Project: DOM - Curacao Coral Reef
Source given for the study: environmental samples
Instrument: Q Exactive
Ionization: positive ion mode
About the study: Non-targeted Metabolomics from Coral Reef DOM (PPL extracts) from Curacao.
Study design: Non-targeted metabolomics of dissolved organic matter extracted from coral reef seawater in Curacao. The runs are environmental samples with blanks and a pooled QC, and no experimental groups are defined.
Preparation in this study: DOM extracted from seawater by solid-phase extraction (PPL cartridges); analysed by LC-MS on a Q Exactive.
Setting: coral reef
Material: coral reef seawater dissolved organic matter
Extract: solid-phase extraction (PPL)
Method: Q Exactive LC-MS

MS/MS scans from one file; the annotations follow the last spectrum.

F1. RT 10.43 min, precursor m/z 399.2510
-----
83.086:278 <C6H11+>,
98.984:193 <H4O4P+>,
101.096:401 <C6H13O+>,
125.000:69 <C2H6O4P+>,
143.010:182 <C2H8O5P+>,
199.073:1000 <C6H16O5P+>,
225.089:22 <C8H18O5P+ (C10H22O2 lost)>,
243.099:31 <C8H20O6P+ (C10H20O lost)>,
299.162:369 <C12H28O6P+ (C6H12O lost)>,
399.252:54 <C18H40O7P+ precursor>
-----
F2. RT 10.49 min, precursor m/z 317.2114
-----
81.070:155 <C6H9+>,
93.070:110 <C7H9+>,
95.086:137 <C7H11+>,
105.070:151 <C8H9+>,
107.086:124 <C8H11+>,
109.101:139 <C8H13+>,
111.117:167 <C8H15+>,
119.086:164 <C9H11+ (C11H18O3 lost)>,
133.101:163 <C10H13+ (C10H16O3 lost)>,
139.039:101 <C7H7O3+ (C13H22 lost)>,
145.101:149 <C11H13+ (C9H16O3 lost)>,
151.039:147 <C8H7O3+ (C12H22 lost)>,
161.096:108 <C11H13O+ (C9H16O2 lost)>,
189.091:103 <C12H13O2+ (C8H16O lost)>,
207.102:1000 <C12H15O3+ (C8H14 lost)>,
243.138:152 <C16H19O2+ (C4H10O lost)>,
299.201:219 <C20H27O2+ (H2O lost)>,
317.207:214
-----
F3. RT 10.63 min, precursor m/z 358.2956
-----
79.054:27,
83.086:106 <C6H11+>,
89.060:94,
91.054:33,
93.070:157 <C7H9+>,
95.086:36,
105.070:24,
107.086:264 <C8H11+>,
109.101:41 <C8H13+>,
119.086:63 <C9H11+>,
121.101:226 <C9H13+>,
133.086:21,
135.117:1000 <C10H15+>,
149.133:95 <C11H17+>,
151.097:223 <C6H15O4+>,
191.179:116 <C14H23+ (C6H17NO4 lost)>
-----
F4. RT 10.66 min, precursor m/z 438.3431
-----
81.070:20,
89.060:45 <C4H9O2+>,
91.054:23,
95.086:36,
107.086:25,
109.101:29,
111.117:22,
133.086:25,
227.201:1000 <C14H27O2+>,
420.363:42
-----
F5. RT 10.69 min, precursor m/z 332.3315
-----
81.070:9,
91.054:368 <C7H7+>,
95.086:11,
119.086:9,
240.269:226 <C16H34N+ (C7H8 lost)>,
332.331:1000 <C23H42N+ precursor>
-----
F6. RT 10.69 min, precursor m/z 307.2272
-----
79.054:34,
95.086:34,
107.086:114 <C8H11+>,
109.101:46 <C8H13+ (C11H18O3 lost)>,
121.101:50 <C9H13+ (C10H18O3 lost)>,
133.101:37,
135.117:71 <C10H15+ (C9H16O3 lost)>,
147.117:63 <C11H15+ (C8H16O3 lost)>,
149.096:66 <C10H13O+ (C9H18O2 lost)>,
151.112:73 <C10H15O+ (C9H16O2 lost)>,
163.112:159 <C11H15O+ (C8H16O2 lost)>,
175.148:40 <C13H19+ (C6H12O3 lost)>,
177.127:38,
229.195:33,
247.206:210 <C17H27O+ (C2H4O2 lost)>,
257.190:57 <C18H25O+ (CH6O2 lost)>,
275.201:1000 <C18H27O2+ (CH4O lost)>,
307.227:88 <C19H31O3+ precursor>
-----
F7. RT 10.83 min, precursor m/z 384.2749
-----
117.055:343 <C5H9O3+>,
121.065:29,
149.096:39,
149.117:25,
177.091:45 <C11H13O2+>,
203.143:28,
219.174:1000 <C15H23O+ (C6H15NO4 lost)>,
255.123:167 <C13H19O5+ (C8H19N lost)>
-----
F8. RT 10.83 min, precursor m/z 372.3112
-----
85.101:419 <C6H13+>,
95.086:137 <C7H11+>,
109.101:110 <C8H13+>,
111.117:87 <C8H15+>,
115.112:112 <C7H15O+>,
125.060:379 <C7H9O2+>,
131.107:300 <C7H15O2+>,
135.080:135 <C9H11O+>,
135.117:99 <C10H15+>,
139.075:1000 <C8H11O2+>,
153.091:79 <C9H13O2+>,
165.091:95 <C10H13O2+>,
181.122:94 <C11H17O2+ (C10H25NO2 lost)>,
237.185:181,
265.216:919,
323.258:125 <C20H35O3+ (CH7NO lost)>,
331.207:90,
355.285:542 <C21H39O4+ (NH3 lost)>
-----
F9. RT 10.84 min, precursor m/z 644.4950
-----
85.101:171 <C6H13+>,
87.044:83 <C4H7O2+>,
89.060:1000 <C4H9O2+>,
97.101:41 <C7H13+>,
99.117:26 <C7H15+>,
111.117:34 <C8H15+>,
117.091:80 <C6H13O2+>,
131.070:27 <C6H11O3+>,
133.086:501 <C6H13O3+>,
177.112:169 <C8H17O4+>,
213.221:24 <C14H29O+>,
221.138:33 <C10H21O5+>,
257.247:75 <C16H33O2+>,
301.274:31 <C18H37O3+>,
459.280:21 <C20H43O11+ (C12H27N lost)>,
627.468:46 <C32H67O11+ (NH3 lost)>,
644.491:30 <C32H70NO11+ precursor>
-----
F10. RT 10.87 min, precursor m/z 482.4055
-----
83.086:33,
85.101:323 <C6H13+>,
87.044:27,
89.060:1000,
97.101:31,
99.117:38,
111.117:42 <C8H15+>,
113.132:34,
117.091:27,
125.132:20,
133.086:680,
177.112:206,
195.123:34,
239.149:42 <C10H23O6+>,
271.263:31,
283.175:313 <C12H27O7+ (C13H29N lost)>,
315.289:32,
465.379:270 <C25H53O7+ (NH3 lost)>
-----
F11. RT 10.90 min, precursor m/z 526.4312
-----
81.070:38,
83.086:44 <C6H11+>,
85.101:239 <C6H13+>,
87.044:44 <C4H7O2+>,
89.060:1000,
95.086:51 <C7H11+>,
97.101:43 <C7H13+>,
99.117:43 <C7H15+>,
107.086:49 <C8H11+>,
111.117:55 <C8H15+>,
117.091:42 <C6H13O2+>,
133.086:694,
135.117:45 <C10H15+>,
177.112:203,
315.289:42,
327.201:168 <C14H31O8+ (C13H29N lost)>,
509.405:159 <C27H57O8+ (NH3 lost)>,
526.432:51 <C27H60NO8+ precursor>
-----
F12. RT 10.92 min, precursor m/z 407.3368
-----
85.101:174 <C6H13+>,
87.044:21,
89.060:1000,
97.101:32 <C7H13+>,
107.070:23,
111.117:24 <C8H15+>,
117.091:22 <C6H13O2+>,
133.086:437,
151.097:36 <C6H15O4+>,
177.112:69,
195.123:27 <C8H19O5+>,
239.149:88 <C10H23O6+ (C12H24 lost)>
-----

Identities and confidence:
F1 (399.2510): Level 2: Tri(butoxyethyl)phosphate | C18H39O7P | [M+H]+ | CCCCOCCOP(=O)(OCCOCCCC)OCCOCCCC. Compound class: Organic acids and derivatives > Organic phosphoric acids and derivatives.
F2 (317.2114): The ion is C20H29O3+.
F3 (358.2956): The ion is C20H40NO4+.
F4 (438.3431): C22H48NO7+; most likely C22H44O7 as [M+NH4]+. No structure assigned.
Ranked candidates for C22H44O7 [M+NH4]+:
  CCCCCCCCCCCC(=O)OCCOCCOCCOCCOCCO, p=44%
  other, p=56%
F5 (332.3315): The ion is C23H42N+. Likely class: Benzene and substituted derivatives.
F6 (307.2272): C19H31O3+; most likely C19H30O3 as [M+H]+. No structure assigned.
F7 (384.2749): The ion is C21H38NO5+. Likely class: Benzene and substituted derivatives.
F8 (372.3112): C21H42NO4+; most likely C21H38O4 as [M+NH4]+. No structure assigned.
F9 (644.4950): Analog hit: Polidocanol | CCCCCCCCCCCCOCCOCCOCCOCCOCCOCCOCCOCCOCCO | [M+NH4]+ | delta +44.0262 | +C2H4O. That gives C32H66O11 ([M+NH4]+). The scaffold is a hypothesis.
F10 (482.4055): C25H56NO7+; most likely C25H52O7 as [M+NH4]+. No structure assigned. Likely class: Organooxygen compounds.
Ranked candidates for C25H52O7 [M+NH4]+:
  CCCCCCCCCCCCCOCCOCCOCCOCCOCCOCCO, p=30%
  CC(C)CCCCCCCCCCOCCOCCOCCOCCOCCOCCO, p=9%
  other, p=61%
F11 (526.4312): C27H60NO8+; most likely C27H56O8 as [M+NH4]+. No structure assigned.
Ranked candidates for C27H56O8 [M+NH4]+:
  CCCCCCCCCCCCCOCCOCCOCCOCCOCCOCCOCCO, p=19%
  CCCCCCCCCCCC(C)OCCOCCOCCOCCOCCOCCOCCO (in silico), p=10%
  other, p=71%
F12 (407.3368): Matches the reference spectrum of Laureth-5. Formula C22H46O6, ion [M+H]+, structure C(CCCCCC)CCCCCOCCOCCOCCOCCOCCO. The spectrum does not place double bonds or branches.
